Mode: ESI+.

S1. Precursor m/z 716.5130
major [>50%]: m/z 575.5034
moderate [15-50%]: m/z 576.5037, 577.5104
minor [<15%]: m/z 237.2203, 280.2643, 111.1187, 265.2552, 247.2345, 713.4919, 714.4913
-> Composition C39H75NO8P+; not identified further. Observed at 11.4 min.
Annotated peaks: 575.5034 = C37H67O4+; 280.2643 = C18H34NO+; 265.2552 = C18H33O+; 237.2203 = C16H29O+; 111.1187 = C8H15+

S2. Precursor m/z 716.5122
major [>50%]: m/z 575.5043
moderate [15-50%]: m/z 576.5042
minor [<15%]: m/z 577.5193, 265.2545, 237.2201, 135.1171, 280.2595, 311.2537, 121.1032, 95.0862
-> Composition C39H75NO8P+; not identified further. Likely class: Glycerophospholipids. Observed at 19.7 min.
Annotated peaks: 577.5193 = C37H69O4+; 575.5043 = C37H67O4+; 265.2545 = C18H33O+; 237.2201 = C16H29O+; 135.1171 = C10H15+

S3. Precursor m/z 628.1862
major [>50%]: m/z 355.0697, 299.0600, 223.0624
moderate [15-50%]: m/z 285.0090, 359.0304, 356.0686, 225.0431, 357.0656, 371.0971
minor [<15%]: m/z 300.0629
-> The ion is best explained as C27H34NO16+. Observed at 12.4 min.
Annotated peaks: 371.0971 = C16H19O10+; 357.0656 = C11H17O13+; 356.0686 = C7H18NO15+; 299.0600 = C9H15O11+; 285.0090 = C7H9O12+

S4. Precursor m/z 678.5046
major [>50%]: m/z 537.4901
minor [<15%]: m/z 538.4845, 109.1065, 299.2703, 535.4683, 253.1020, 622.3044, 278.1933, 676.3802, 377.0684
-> PE 31:0, C36H72NO8P, [M+H]+; phosphatidylethanolamine by its class-specific fragments. Only the total of carbons and double bonds is known. Observed at 19.0 min.
Annotated peaks: 538.4845 = C33H64NO4+; 537.4901 = C34H65O4+; 299.2703 = C22H35+

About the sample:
Organism listed for the study: Colostethus panamansis
MS platform: maXis
Sample metadata: extract: ethyl acetate; setting: ventral skin; medium: R2A broth
Data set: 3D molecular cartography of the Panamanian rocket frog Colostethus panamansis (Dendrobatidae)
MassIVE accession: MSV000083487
